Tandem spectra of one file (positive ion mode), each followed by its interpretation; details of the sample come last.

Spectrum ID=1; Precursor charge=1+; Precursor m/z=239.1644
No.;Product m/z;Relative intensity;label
1;79.0545;15;C6H7+
2;81.0701;43;C6H9+
3;83.0857;29;C6H11+
4;89.0598;26;
5;91.0543;34;C7H7+
6;93.0700;49;C7H9+
7;95.0856;71;C7H11+
8;97.0649;17;C6H9O+
9;97.1013;22;C7H13+
10;105.0699;27;C8H9+
11;107.0856;26;C8H11+
12;109.1013;51;C8H13+
13;111.0804;13;C7H11O+
14;119.0856;97;C9H11+
15;121.1014;20;C9H13+
16;123.0806;42;C8H11O+
17;133.1012;49;C10H13+
18;135.1170;15;C10H15+
19;137.0961;48;C9H13O+
20;143.0854;13;C11H11+ loss of C3H12O3
21;147.1169;29;C11H15+ loss of C3H8O3
22;149.1327;20;C11H17+ loss of C3H6O3
23;151.1482;19;
24;175.1482;100;C13H19+ loss of CH2O2 + H2O
25;185.1327;31;C14H17+ loss of 3 H2O
26;193.1587;27;C13H21O+ loss of CH2O2
27;203.1433;23;C14H19O+ loss of 2 H2O
28;221.1540;18;C14H21O2+ loss of H2O
Annotation: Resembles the [M+H-H2O]+ spectrum of Brassylic acid (O=C(O)CCCCCCCCCCCC(=O)O, m/z 227.1642); the precursor differs by +C. Ion formula C14H23O3+. Treat the relationship as a lead only. Observed at 524 s.

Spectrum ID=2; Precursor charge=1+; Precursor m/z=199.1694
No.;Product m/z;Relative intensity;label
1;79.0545;9;C6H7+
2;81.0701;75;C6H9+
3;83.0857;14;C6H11+
4;85.0649;9;C5H9O+
5;91.0542;1;
6;93.0700;21;C7H9+
7;95.0856;22;C7H11+
8;97.0650;2;
9;97.1013;5;C7H13+
10;99.0805;11;C6H11O+
11;107.0856;36;C8H11+ loss of C4H12O2
12;109.1013;6;C8H13+ loss of C4H10O2
13;111.0803;2;
14;111.1169;2;
15;113.0962;1;
16;121.1013;27;C9H13+ loss of C3H10O2
17;123.1169;26;C9H15+ loss of C3H8O2
18;125.0962;1;
19;135.1169;7;C10H15+ loss of C2H8O2
20;137.1326;3;C10H17+ loss of C2H6O2
21;139.1118;1;
22;141.1389;1;
23;163.1483;32;C12H19+ loss of 2 H2O
24;170.1782;3;
25;181.1589;1;
26;199.1693;100;C12H23O2+ precursor
Annotation: The ion is C12H23O2+. Observed at 527 s.

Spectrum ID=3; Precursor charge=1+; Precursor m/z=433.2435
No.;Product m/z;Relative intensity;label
1;83.0493;16;C5H7O+
2;97.0652;5;C6H9O+
3;101.0598;26;C5H9O2+
4;107.0109;2;
5;111.0442;90;C6H7O2+
6;115.0754;33;C6H11O2+
7;129.0547;61;C6H9O3+
8;138.9105;2;
9;143.0705;57;C7H11O3+
10;147.0652;19;C6H11O4+
11;155.0706;5;C8H11O3+
12;161.0810;78;C7H13O4+
13;183.1017;20;C10H15O3+
14;201.1125;36;C10H17O4+
15;215.1282;100;C11H19O4+
Annotation: C21H37O9+; most likely C21H36O9 as [M+H]+. No structure assigned. Observed at 530 s.

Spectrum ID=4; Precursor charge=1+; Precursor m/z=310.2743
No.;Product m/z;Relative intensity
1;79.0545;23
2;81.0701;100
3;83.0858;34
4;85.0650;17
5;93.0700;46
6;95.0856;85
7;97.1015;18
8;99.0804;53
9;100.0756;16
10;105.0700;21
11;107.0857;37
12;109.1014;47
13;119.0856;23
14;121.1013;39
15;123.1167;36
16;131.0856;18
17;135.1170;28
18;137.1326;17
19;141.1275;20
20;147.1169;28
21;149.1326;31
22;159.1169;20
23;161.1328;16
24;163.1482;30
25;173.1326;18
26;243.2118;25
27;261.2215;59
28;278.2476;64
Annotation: Unknown. Observed at 535 s.

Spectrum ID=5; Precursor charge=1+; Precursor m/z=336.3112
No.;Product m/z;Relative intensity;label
1;80.9481;13;
2;85.1015;18;C6H13+
3;89.0598;94;
4;95.0856;4;C7H11+
5;101.0598;100;C5H9O2+
6;107.0703;5;C4H11O3+
7;111.0442;22;
8;129.0548;30;
9;133.0862;27;
10;147.0658;16;
11;151.0967;76;C6H15O4+
12;155.0704;5;
13;173.0810;40;
14;176.0845;5;
15;180.2298;4;
16;229.1067;11;
17;247.1173;42;
18;273.1491;5;
19;319.2838;21;C18H39O4+ loss of NH3
Annotation: [M+NH4]+ of C18H38O4: Triethylene Glycol Monododecyl Ether, CCCCCCCCCCCCOCCOCCOCCO, or an isomer much like it. Likely class: Organooxygen compounds. Observed at 538 s.
Ranked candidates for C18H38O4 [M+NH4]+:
- Triethylene Glycol Monododecyl Ether, CCCCCCCCCCCCOCCOCCOCCO (0.47)
- other (0.53)

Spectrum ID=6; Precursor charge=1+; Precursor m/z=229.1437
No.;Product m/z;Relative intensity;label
1;79.0544;4;C6H7+
2;81.0701;19;C6H9+
3;83.0494;3;C5H7O+
4;83.0858;3;C6H11+
5;91.0544;11;C7H7+
6;93.0699;5;C7H9+
7;95.0491;3;C6H7O+
8;95.0859;4;C7H11+
9;97.0649;6;C6H9O+
10;101.0599;6;C5H9O2+
11;105.0701;17;C8H9+
12;107.0859;7;C8H11+
13;109.0649;5;C7H9O+
14;111.0436;4;
15;119.0856;16;C9H11+
16;121.1012;10;C9H13+
17;123.1169;17;C9H15+
18;129.0700;3;C10H9+
19;133.1013;4;C10H13+ loss of C2H8O4
20;147.1170;95;C11H15+ loss of CH6O4
21;149.0962;3;
22;157.1013;16;C12H13+ loss of H8O4
23;165.1276;42;C11H17O+ loss of CH2O2 + H2O
24;169.0860;2;
25;175.1120;20;C12H15O+ loss of 3 H2O
26;193.1224;8;C12H17O2+ loss of 2 H2O
27;211.1328;10;
28;229.1435;100;C12H21O4+ precursor
Annotation: C12H20O4, [M+H]+: FA 12:2;O2 or an isomer (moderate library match). The places of the oxygens and of any double bond are not determined. Class: fatty acid. Observed at 543 s.

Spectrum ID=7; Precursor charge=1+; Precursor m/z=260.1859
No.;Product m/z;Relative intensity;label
1;81.0700;4;C6H9+
2;91.0542;3;
3;93.0701;1;
4;97.0649;1;
5;105.0699;4;C8H9+
6;107.0857;2;
7;119.0856;3;
8;121.1014;2;
9;123.1170;5;C9H15+
10;133.1014;2;
11;147.1169;32;C11H15+
12;157.1014;5;C12H13+
13;165.1275;16;C11H17O+ loss of C2H9NO3
14;175.1119;8;C12H15O+ loss of CH11NO3
15;193.1225;7;C12H17O2+ loss of CH9NO2
16;211.1330;10;C12H19O3+ loss of CH7NO
17;225.1488;2;
18;229.1437;100;C12H21O4+ loss of CH5N
19;243.1594;11;C13H23O4+ loss of NH3
Annotation: The ion is C13H26NO4+. Observed at 544 s.

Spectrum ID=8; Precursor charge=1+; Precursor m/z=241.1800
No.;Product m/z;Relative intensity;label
1;79.0545;8;C6H7+
2;81.0701;19;C6H9+
3;83.0857;8;C6H11+
4;91.0543;9;C7H7+
5;93.0700;14;C7H9+
6;95.0856;25;C7H11+
7;97.0649;20;C6H9O+
8;105.0700;19;C8H9+
9;107.0856;14;C8H11+
10;109.1013;11;C8H13+
11;111.0805;8;C7H11O+
12;119.0856;10;C9H11+
13;121.1013;31;C9H13+
14;123.0805;7;C8H11O+
15;125.0962;6;C8H13O+
16;131.0857;28;C10H11+
17;135.1169;7;C10H15+
18;141.0911;6;C8H13O2+
19;145.1013;24;C11H13+ loss of C3H12O3
20;147.1169;67;C11H15+ loss of C3H10O3
21;159.1168;5;C12H15+ loss of C2H10O3
22;161.1326;5;C12H17+ loss of C2H8O3
23;163.1482;7;C12H19+ loss of C2H6O3
24;177.1639;5;C13H21+ loss of CH2O2 + H2O
25;187.1483;71;C14H19+ loss of 3 H2O
26;205.1589;17;C14H21O+ loss of 2 H2O
27;223.1695;100;C14H23O2+ loss of H2O
28;241.1801;15;C14H25O3+ precursor
Annotation: The ion is C14H25O3+. Observed at 552 s.

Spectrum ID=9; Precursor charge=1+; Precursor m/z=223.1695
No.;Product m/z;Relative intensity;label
1;79.0545;17;C6H7+
2;81.0701;27;C6H9+
3;83.0493;9;C5H7O+
4;83.0857;10;C6H11+
5;91.0543;16;C7H7+
6;93.0700;26;C7H9+
7;95.0856;22;C7H11+
8;97.0649;61;C6H9O+
9;105.0700;28;C8H9+
10;107.0857;21;C8H11+
11;109.0648;8;C7H9O+
12;109.1013;13;C8H13+
13;111.0804;12;C7H11O+
14;119.0856;17;C9H11+
15;121.1013;48;C9H13+
16;123.0805;13;C8H11O+
17;125.0963;9;C8H13O+ loss of C6H10O
18;131.0857;39;
19;135.1169;11;C10H15+ loss of C4H8O2
20;145.1012;33;C11H13+ loss of C3H10O2
21;147.1170;88;C11H15+ loss of C3H8O2
22;149.0235;21;
23;159.1171;8;C12H15+ loss of C2H8O2
24;163.1483;10;C12H19+ loss of C2H4O2
25;187.1483;72;C14H19+ loss of 2 H2O
26;191.0699;7;
27;205.1589;14;C14H21O+ loss of H2O
28;223.1694;100;C14H23O2+ precursor
Annotation: The ion is C14H23O2+. May be an in-source fragment of scan 8. Observed at 553 s.

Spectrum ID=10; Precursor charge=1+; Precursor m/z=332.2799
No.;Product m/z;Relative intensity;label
1;80.9481;3;
2;81.0704;9;C6H9+
3;93.0696;3;
4;95.0859;9;C7H11+
5;97.0651;5;C6H9O+
6;99.0811;3;
7;101.0604;4;
8;105.0339;3;
9;105.0701;4;C8H9+
10;107.0857;3;
11;109.1017;10;C8H13+
12;119.0859;5;C9H11+
13;121.1016;10;C9H13+
14;123.1164;4;
15;125.0605;3;
16;131.0862;3;
17;133.1020;4;C10H13+
18;135.1175;6;C10H15+
19;137.0966;6;C9H13O+
20;145.1019;7;C11H13+
21;149.0603;9;
22;159.1174;4;
23;161.1329;6;C12H17+
24;182.9451;4;
25;201.1636;30;C15H21+
26;219.1755;10;C15H23O+
27;237.1852;100;C15H25O2+ loss of C3H13NO2
28;269.2113;50;C16H29O3+ loss of C2H9NO
Annotation: The ion is C18H38NO4+. Observed at 555 s.

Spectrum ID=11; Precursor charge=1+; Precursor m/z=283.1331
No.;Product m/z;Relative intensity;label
1;81.0701;1;
2;83.0859;1;
3;91.0542;2;
4;95.0494;3;C6H7O+
5;95.0858;1;
6;97.0649;2;
7;105.0336;61;C7H5O+
8;105.0700;5;C8H9+
9;115.0543;4;C9H7+
10;117.0700;10;C9H9+
11;121.1012;1;
12;133.0649;14;C9H9O+
13;161.0597;1;
14;169.1008;2;
15;173.0599;2;
16;183.0805;2;
17;197.0963;3;C14H13O+ loss of C4H6O2
18;205.0862;12;C12H13O3+ loss of C6H6
19;206.1098;1;
20;209.0595;1;
21;223.1118;1;
22;227.0704;2;
23;233.0965;5;C17H13O+ loss of CH6O2
24;235.0751;1;
25;237.1288;2;
26;265.1226;14;C18H17O2+ loss of H2O
27;268.1093;1;
28;283.1332;100;C18H19O3+ precursor
Annotation: The ion is C18H19O3+. Observed at 556 s.

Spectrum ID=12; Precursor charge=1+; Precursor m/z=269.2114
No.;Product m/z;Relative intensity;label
1;79.0545;17;C6H7+
2;81.0701;61;C6H9+
3;83.0858;27;C6H11+
4;93.0701;37;C7H9+
5;95.0855;75;C7H11+
6;97.0650;30;C6H9O+
7;105.0334;52;C7H5O+
8;105.0701;23;C8H9+
9;107.0858;31;C8H11+
10;109.1012;39;C8H13+
11;111.0804;17;C7H11O+
12;119.0857;33;C9H11+
13;121.1014;49;C9H13+
14;123.0807;16;C8H11O+
15;131.0857;26;C10H11+
16;132.0446;30;
17;133.1010;28;C10H13+
18;135.1168;33;C10H15+
19;137.0965;17;C9H13O+
20;145.1013;39;C11H13+
21;159.1166;24;
22;161.1329;50;
23;201.1639;83;C15H21+ loss of CH8O3
24;209.0600;55;
25;219.1747;20;C15H23O+ loss of CH6O2
26;227.1434;19;
27;237.1850;100;C15H25O2+ loss of CH4O
28;251.2007;53;C16H27O2+ loss of H2O
Annotation: The ion is C16H29O3+. May be an in-source fragment of scan 10. Observed at 557 s.

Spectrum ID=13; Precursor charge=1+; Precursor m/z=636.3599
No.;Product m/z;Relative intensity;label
1;83.0494;6;C5H7O+
2;101.0598;22;C5H9O2+
3;111.0442;49;C6H7O2+
4;129.0547;55;C6H9O3+
5;147.0653;33;C6H11O4+
6;165.0915;1;
7;183.1018;24;C10H15O3+
8;201.1123;100;C10H17O4+
9;255.1595;6;C14H23O4+
10;311.1492;4;
11;329.1599;14;C16H25O7+
12;347.1704;3;
13;383.2072;3;
14;401.2175;21;C20H33O8+
15;511.2560;1;
16;529.2652;5;
17;601.3265;2;
Annotation: C30H54NO13+; most likely C30H50O13 as [M+NH4]+. No structure assigned. Observed at 560 s.
Ranked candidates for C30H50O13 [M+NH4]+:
- O=C(O)CCCCC(=O)OCCCCOC(=O)CCCCC(=O)OCCCCOC(=O)CCCCC(=O)OCCCCO (in silico) (0.19)
- other (0.81)

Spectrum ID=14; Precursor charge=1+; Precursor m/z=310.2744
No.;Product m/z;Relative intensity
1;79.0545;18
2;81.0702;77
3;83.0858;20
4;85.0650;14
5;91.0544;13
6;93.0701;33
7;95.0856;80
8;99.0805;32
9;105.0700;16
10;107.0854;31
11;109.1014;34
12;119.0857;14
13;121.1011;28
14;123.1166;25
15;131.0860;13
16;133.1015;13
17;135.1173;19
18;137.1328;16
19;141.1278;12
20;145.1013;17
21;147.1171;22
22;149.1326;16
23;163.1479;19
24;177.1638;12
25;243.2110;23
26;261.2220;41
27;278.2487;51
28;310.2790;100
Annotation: Unassigned. Observed at 564 s.

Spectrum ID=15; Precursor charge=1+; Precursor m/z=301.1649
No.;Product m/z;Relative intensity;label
1;81.0702;3;
2;93.0700;3;
3;95.0855;4;C7H11+
4;105.0336;3;
5;105.0701;3;
6;107.0856;23;C8H11+
7;109.1012;4;C8H13+
8;113.0598;21;C6H9O2+
9;117.0702;3;
10;121.0652;3;
11;121.1013;41;C9H13+
12;123.1171;2;
13;131.0855;4;
14;135.0806;21;C9H11O+
15;149.0963;100;C10H13O+
16;163.0757;26;C10H11O2+
17;167.1067;3;
18;177.0912;95;
19;181.1223;26;C11H17O2+
20;191.1068;17;C12H15O2+
21;195.1018;4;
22;197.1329;5;
23;205.0866;2;
24;209.1174;69;C12H17O3+ loss of C3H8O3
25;237.1124;41;C13H17O4+ loss of C2H8O2
26;241.1227;2;
27;241.1436;26;C13H21O4+ loss of C2H4O2
28;269.1395;18;C14H21O5+ loss of CH4O
Annotation: C15H25O6+; most likely C15H24O6 as [M+H]+. No structure assigned. Observed at 574 s.

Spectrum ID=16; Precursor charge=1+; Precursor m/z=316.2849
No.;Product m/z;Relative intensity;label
1;81.0700;84;C6H9+
2;83.0857;66;C6H11+
3;85.1012;29;C6H13+
4;88.0759;34;
5;91.0543;20;C7H7+
6;93.0700;19;C7H9+
7;95.0857;100;C7H11+
8;97.1014;65;C7H13+
9;106.0863;75;
10;107.0856;22;C8H11+
11;109.1013;53;C8H13+
12;111.1171;28;C8H15+
13;119.0857;23;C9H11+
14;121.1014;24;C9H13+
15;123.1170;39;C9H15+
16;133.1011;36;C10H13+
17;147.1173;27;C11H15+
18;149.1325;19;C11H17+
19;155.1434;23;C10H19O+
20;161.1325;19;C12H17+
21;175.1483;19;
22;245.2266;63;C18H29+ loss of H9NO3
23;263.2374;61;C18H31O+ loss of 2 H2O + NH3
24;280.2643;22;C18H34NO+ loss of 2 H2O
25;281.2482;22;C18H33O2+ loss of H2O + NH3
26;298.2724;30;
27;299.2581;30;C18H35O3+ loss of NH3
28;316.2888;34;
Annotation: The ion is C18H38NO3+. Observed at 576 s.

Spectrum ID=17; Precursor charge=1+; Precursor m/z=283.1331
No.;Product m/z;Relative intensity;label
1;81.0704;9;C6H9+
2;83.0861;7;C6H11+
3;89.0601;7;
4;95.0856;12;C7H11+
5;97.0650;4;
6;97.1014;3;
7;105.0339;9;C7H5O+
8;105.0701;4;C8H9+
9;107.0859;3;
10;109.1016;6;C8H13+
11;121.1016;7;C9H13+
12;123.0811;3;
13;133.0659;3;
14;135.1175;4;C10H15+
15;137.0965;4;C9H13O+
16;147.1172;4;
17;151.0760;5;C9H11O2+
18;173.1332;4;
19;179.0710;12;C10H11O3+
20;197.0809;37;
21;199.0759;5;C13H11O2+ loss of C5H8O
22;209.0600;55;C14H9O2+ loss of C4H10O
23;223.1132;4;
24;227.0706;100;C14H11O3+ loss of C4H8
25;227.1057;4;
26;241.1225;6;C16H17O2+ loss of C2H2O
27;265.1221;5;C18H17O2+ loss of H2O
28;283.1339;49;C18H19O3+ precursor
Annotation: C18H19O3+; most likely C18H18O3 as [M+H]+. No structure assigned. Observed at 577 s.

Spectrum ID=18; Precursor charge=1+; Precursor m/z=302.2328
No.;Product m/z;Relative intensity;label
1;79.0544;3;
2;81.0703;3;
3;93.0702;4;
4;95.0857;4;
5;97.0649;2;
6;107.0857;3;
7;108.0890;2;
8;109.1012;4;
9;119.0859;4;C9H11+
10;121.1012;4;C9H13+
11;133.1015;6;C10H13+
12;147.1174;2;
13;161.1329;4;
14;175.1482;2;
15;179.1428;4;
16;189.1264;2;
17;211.1692;4;C13H23O2+ loss of C3H9NO2
18;221.1905;5;C15H25O+ loss of CH7NO3
19;225.1853;9;C14H25O2+ loss of C2H7NO2
20;235.1692;4;C15H23O2+ loss of CH9NO2
21;243.1595;21;C13H23O4+ loss of C3H9N
22;249.1505;2;
23;249.1851;4;
24;253.1801;100;C15H25O3+ loss of CH7NO
25;257.1756;5;C14H25O4+ loss of C2H7N
26;267.1958;5;C16H27O3+ loss of H2O + NH3
27;284.2901;3;
28;302.2334;5;C16H32NO4+ precursor
Annotation: C16H32NO4+; most likely C16H28O4 as [M+NH4]+. No structure assigned. Observed at 580 s.

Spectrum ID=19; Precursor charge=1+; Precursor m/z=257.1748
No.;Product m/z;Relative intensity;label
1;79.0544;3;
2;81.0701;12;C6H9+
3;83.0857;5;C6H11+
4;91.0543;5;C7H7+
5;93.0700;5;C7H9+
6;95.0856;18;C7H11+
7;97.0649;4;C6H9O+
8;97.1013;3;
9;105.0700;8;C8H9+
10;107.0856;4;
11;109.0649;3;
12;111.0806;3;
13;119.0856;14;C9H11+
14;121.1013;6;C9H13+
15;123.0805;10;C8H11O+
16;129.0700;3;
17;133.1013;11;C10H13+
18;135.1169;7;C10H15+
19;137.1326;9;C10H17+
20;147.1169;8;C11H15+
21;161.1327;61;C12H17+ loss of C2H8O4
22;171.1170;15;C13H15+ loss of CH10O4
23;179.1432;35;C12H19O+ loss of C2H6O3
24;189.1275;24;C13H17O+ loss of CH8O3
25;207.1382;16;C13H19O2+ loss of CH6O2
26;225.1488;14;C13H21O3+ loss of CH4O
27;229.1436;2;
28;243.1594;100;C13H23O4+ loss of CH2
Annotation: The ion is C14H25O4+. Observed at 580 s.

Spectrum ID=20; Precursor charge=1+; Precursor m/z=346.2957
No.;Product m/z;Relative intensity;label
1;81.0701;11;C6H9+
2;83.0858;6;C6H11+
3;93.0700;6;C7H9+
4;95.0855;13;C7H11+
5;105.0334;5;C7H5O+
6;109.1013;21;C8H13+
7;111.0441;5;C6H7O2+
8;121.1012;9;C9H13+
9;123.1169;13;C9H15+
10;133.1017;14;C10H13+
11;135.1169;6;C10H15+
12;149.1327;5;C11H17+
13;155.0702;11;C8H11O3+
14;156.0736;9;
15;169.1229;6;C10H17O2+
16;173.0813;8;C8H13O4+
17;173.1174;5;C9H17O3+
18;174.0844;7;
19;187.1328;14;C10H19O3+
20;215.1798;22;C16H23+
21;218.1101;5;
22;233.1900;12;C16H25O+
23;251.2009;100;C16H27O2+ loss of C3H13NO2
24;265.2167;6;C17H29O2+ loss of C2H11NO2
25;283.2271;47;C17H31O3+ loss of C2H9NO
26;305.1518;37;
27;311.2217;6;
28;328.9994;6;
Annotation: C19H40NO4+; most likely C19H36O4 as [M+NH4]+. No structure assigned. Likely class: Fatty Acyls. Observed at 584 s.

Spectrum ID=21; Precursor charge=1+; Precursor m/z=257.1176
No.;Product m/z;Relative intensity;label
1;95.0492;3;
2;105.0336;100;C7H5O+
3;197.1536;2;
4;229.1227;11;C15H17O2+ loss of CO
5;238.9890;2;
6;240.0971;2;
7;243.1590;1;
8;257.1181;17;C16H17O3+ precursor
Annotation: The ion is C16H17O3+. Observed at 587 s.

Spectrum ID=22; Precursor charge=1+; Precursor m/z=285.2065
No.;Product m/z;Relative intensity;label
1;79.0545;16;C6H7+
2;81.0701;20;C6H9+
3;83.0857;14;C6H11+
4;91.0544;21;C7H7+
5;93.0700;31;C7H9+
6;95.0856;25;C7H11+
7;97.1013;16;C7H13+
8;105.0337;37;C7H5O+
9;105.0701;11;C8H9+
10;107.0857;21;C8H11+
11;109.1014;14;C8H13+
12;119.0857;19;C9H11+
13;121.1013;43;C9H13+
14;123.1169;9;C9H15+
15;131.0858;11;C10H11+
16;133.1013;26;C10H13+
17;135.1170;17;C10H15+
18;137.0965;12;C9H13O+
19;147.1170;35;C11H15+
20;151.1113;10;C10H15O+
21;165.1277;9;C11H17O+
22;203.1798;48;C15H23+ loss of CH6O4
23;213.1640;18;C16H21+ loss of H8O4
24;221.1903;26;C15H25O+ loss of CH2O2 + H2O
25;231.1744;12;C16H23O+ loss of 3 H2O
26;249.1853;95;C16H25O2+ loss of 2 H2O
27;267.1960;17;C16H27O3+ loss of H2O
28;285.2062;100;C16H29O4+ precursor
Annotation: The ion is C16H29O4+. Observed at 588 s.

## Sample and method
Source given for the study: environmental samples
Instrument: Q Exactive
Study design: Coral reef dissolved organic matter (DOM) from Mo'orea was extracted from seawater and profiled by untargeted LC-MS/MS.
Material: seawater DOM (PPL extract)
Setting: coral reef, Mo'orea
Method: Q Exactive LC-MS/MS, PPL extract
Dataset: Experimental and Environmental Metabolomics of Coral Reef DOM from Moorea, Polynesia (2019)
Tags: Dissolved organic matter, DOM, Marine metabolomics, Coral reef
